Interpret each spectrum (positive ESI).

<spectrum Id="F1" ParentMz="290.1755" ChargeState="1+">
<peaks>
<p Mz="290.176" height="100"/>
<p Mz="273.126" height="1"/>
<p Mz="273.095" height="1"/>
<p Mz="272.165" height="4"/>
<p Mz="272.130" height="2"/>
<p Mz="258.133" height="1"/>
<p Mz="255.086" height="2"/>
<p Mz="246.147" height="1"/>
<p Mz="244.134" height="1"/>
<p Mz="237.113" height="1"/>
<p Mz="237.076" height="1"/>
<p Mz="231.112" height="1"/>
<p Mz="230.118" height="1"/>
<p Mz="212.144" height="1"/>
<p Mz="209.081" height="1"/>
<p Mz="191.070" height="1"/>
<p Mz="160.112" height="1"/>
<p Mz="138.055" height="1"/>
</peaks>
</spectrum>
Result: The ion is C17H24NO3+. Estimated probability 0.91. RT 0.7 min.
Fragment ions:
138.055: C7H8NO2+
160.112: C11H14N+
191.070: C11H11O3+
212.144: C15H18N+
230.118: C14H16NO2+
244.134: C15H18NO2+
272.165: C17H22NO2+
290.176: C17H24NO3+ (precursor)

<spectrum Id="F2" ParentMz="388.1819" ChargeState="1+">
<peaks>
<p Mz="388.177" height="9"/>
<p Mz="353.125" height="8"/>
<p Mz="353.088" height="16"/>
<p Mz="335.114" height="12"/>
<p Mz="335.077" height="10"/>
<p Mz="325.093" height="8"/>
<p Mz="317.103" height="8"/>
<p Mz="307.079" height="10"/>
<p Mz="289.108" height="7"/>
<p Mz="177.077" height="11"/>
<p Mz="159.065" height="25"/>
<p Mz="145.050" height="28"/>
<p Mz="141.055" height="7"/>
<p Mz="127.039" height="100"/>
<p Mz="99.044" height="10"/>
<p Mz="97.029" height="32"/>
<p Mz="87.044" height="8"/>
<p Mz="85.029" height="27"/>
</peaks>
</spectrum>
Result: C14H30NO11+; most likely C14H26O11 as [M+NH4]+. No structure assigned. Class: Organooxygen compounds. Estimated probability 0.91. RT 0.9 min.
Fragment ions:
85.029: C4H5O2+
87.044: C4H7O2+
97.029: C5H5O2+
99.044: C5H7O2+
127.039: C6H7O3+
141.055: C7H9O3+
145.050: C6H9O4+
159.065: C7H11O4+
177.077: C7H13O5+

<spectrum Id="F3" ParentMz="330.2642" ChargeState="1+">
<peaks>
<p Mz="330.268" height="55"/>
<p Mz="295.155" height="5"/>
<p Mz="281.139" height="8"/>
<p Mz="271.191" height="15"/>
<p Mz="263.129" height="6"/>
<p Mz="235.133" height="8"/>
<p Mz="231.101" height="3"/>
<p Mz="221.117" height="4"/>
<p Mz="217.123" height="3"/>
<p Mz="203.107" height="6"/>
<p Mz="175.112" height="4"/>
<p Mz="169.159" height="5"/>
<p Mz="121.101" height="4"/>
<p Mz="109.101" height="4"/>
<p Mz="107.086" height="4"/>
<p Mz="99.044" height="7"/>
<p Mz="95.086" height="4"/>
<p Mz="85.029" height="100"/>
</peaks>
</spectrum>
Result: Level 3: CAR 11:0 | C18H35NO4 | [M+H]+. The spectrum gives chain length, not branching or attachment site. RT 8.3 min.
Fragment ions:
85.029: C4H5O2+
95.086: C7H11+
99.044: C5H7O2+
107.086: C8H11+
169.159: C11H21O+
175.112: C12H15O+
271.191: C15H27O4+

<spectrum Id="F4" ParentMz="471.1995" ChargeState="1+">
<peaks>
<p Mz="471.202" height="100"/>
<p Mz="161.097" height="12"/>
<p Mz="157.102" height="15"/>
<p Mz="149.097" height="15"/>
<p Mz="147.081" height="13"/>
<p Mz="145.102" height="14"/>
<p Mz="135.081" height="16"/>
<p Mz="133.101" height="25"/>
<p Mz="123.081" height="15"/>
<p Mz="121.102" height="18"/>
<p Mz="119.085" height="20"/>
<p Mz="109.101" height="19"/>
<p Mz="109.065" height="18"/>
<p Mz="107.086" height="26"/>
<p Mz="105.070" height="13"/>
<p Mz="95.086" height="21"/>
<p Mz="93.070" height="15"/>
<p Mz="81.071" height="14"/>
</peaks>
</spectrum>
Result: The ion is C21H36KO9+. This ion alone may not settle the call. Estimated probability 0.91. RT 8.9 min.
Fragment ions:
81.071: C6H9+
93.070: C7H9+
95.086: C7H11+
105.070: C8H9+
107.086: C8H11+
109.065: C7H9O+
109.101: C8H13+
119.085: C9H11+
121.102: C9H13+
123.081: C8H11O+
133.101: C10H13+
135.081: C9H11O+
145.102: C11H13+
147.081: C10H11O+
149.097: C10H13O+
157.102: C12H13+
161.097: C11H13O+
471.202: C21H36KO9+ (precursor)

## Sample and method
Source given for the study: environmental samples
MS platform: Q Exactive
Study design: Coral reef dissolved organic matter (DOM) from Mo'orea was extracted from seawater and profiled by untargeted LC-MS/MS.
Material: seawater DOM (PPL extract)
Setting: coral reef, Mo'orea
Method: Q Exactive LC-MS/MS, PPL extract
Study: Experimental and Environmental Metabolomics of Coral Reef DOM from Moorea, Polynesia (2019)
